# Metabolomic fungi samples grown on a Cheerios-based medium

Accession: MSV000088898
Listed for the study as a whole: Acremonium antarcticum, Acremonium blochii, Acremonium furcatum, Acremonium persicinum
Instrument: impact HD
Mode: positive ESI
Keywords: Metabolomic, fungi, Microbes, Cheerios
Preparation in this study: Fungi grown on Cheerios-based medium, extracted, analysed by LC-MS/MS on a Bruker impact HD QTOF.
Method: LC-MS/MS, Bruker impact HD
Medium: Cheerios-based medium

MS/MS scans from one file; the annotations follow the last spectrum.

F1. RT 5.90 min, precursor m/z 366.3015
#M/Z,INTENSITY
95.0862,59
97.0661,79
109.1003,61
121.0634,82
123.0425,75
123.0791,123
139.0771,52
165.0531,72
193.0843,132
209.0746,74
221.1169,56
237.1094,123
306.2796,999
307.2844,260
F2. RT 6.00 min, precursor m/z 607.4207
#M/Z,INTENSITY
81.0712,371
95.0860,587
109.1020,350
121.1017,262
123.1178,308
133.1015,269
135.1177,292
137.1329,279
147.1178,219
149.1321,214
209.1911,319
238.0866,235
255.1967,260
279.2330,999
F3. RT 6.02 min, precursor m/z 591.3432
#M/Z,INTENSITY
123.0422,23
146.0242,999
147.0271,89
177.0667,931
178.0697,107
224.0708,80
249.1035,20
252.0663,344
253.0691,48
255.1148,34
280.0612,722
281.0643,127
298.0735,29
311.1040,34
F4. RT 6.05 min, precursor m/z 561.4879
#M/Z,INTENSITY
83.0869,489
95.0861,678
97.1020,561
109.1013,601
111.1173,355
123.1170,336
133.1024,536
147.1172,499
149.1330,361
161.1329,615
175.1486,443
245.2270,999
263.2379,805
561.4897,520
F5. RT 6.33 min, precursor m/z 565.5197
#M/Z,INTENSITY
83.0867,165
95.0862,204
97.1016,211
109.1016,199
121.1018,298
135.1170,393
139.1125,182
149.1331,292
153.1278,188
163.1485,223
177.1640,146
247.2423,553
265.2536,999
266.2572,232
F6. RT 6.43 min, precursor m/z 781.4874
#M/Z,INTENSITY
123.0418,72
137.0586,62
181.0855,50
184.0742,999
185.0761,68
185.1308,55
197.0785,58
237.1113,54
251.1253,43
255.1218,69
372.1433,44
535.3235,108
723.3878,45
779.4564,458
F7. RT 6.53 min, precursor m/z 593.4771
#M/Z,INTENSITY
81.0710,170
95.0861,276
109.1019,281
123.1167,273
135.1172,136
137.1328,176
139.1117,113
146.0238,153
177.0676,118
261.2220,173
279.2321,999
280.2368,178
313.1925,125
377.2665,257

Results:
F1 (366.3015): The ion is C22H40NO3+.
Peak formulas, by exact mass: m/z 306.2796 C20H36NO+ (loss of C2H4O2); m/z 97.0661 C6H9O+; m/z 95.0862 C7H11+
F2 (607.4207): The ion is C35H59O8+.
Peak formulas, by exact mass: m/z 279.2330 C18H31O2+; m/z 255.1967 C15H27O3+; m/z 209.1911 C14H25O+; m/z 149.1321 C11H17+; m/z 147.1178 C11H15+; m/z 137.1329 C10H17+; m/z 135.1177 C10H15+; m/z 133.1015 C10H13+; m/z 123.1178 C9H15+; m/z 121.1017 C9H13+; m/z 109.1020 C8H13+; m/z 95.0860 C7H11+
F3 (591.3432): No confident match or formula.
F4 (561.4879): The ion is C36H65O4+. Class: Fatty Acyls.
Peak formulas, by exact mass: m/z 561.4897 precursor; m/z 263.2379 C18H31O+; m/z 245.2270 C18H29+; m/z 175.1486 C13H19+; m/z 161.1329 C12H17+; m/z 149.1330 C11H17+; m/z 147.1172 C11H15+; m/z 133.1024 C10H13+; m/z 123.1170 C9H15+; m/z 111.1173 C8H15+; m/z 109.1013 C8H13+; m/z 97.1020 C7H13+; m/z 95.0861 C7H11+
F5 (565.5197): The ion is C36H69O4+. Class: Fatty Acyls.
Peak formulas, by exact mass: m/z 265.2536 C18H33O+; m/z 247.2423 C18H31+; m/z 177.1640 C13H21+; m/z 163.1485 C12H19+; m/z 153.1278 C10H17O+; m/z 149.1331 C11H17+; m/z 139.1125 C9H15O+; m/z 135.1170 C10H15+; m/z 121.1018 C9H13+; m/z 109.1016 C8H13+; m/z 97.1016 C7H13+; m/z 95.0862 C7H11+; m/z 83.0867 C6H11+
F6 (781.4874): No confident match or formula.
F7 (593.4771): The ion is C36H65O6+.
Peak formulas, by exact mass: m/z 279.2321 C18H31O2+; m/z 261.2220 C18H29O+; m/z 139.1117 C9H15O+; m/z 137.1328 C10H17+; m/z 135.1172 C10H15+; m/z 123.1167 C9H15+; m/z 109.1019 C8H13+; m/z 95.0861 C7H11+; m/z 81.0710 C6H9+
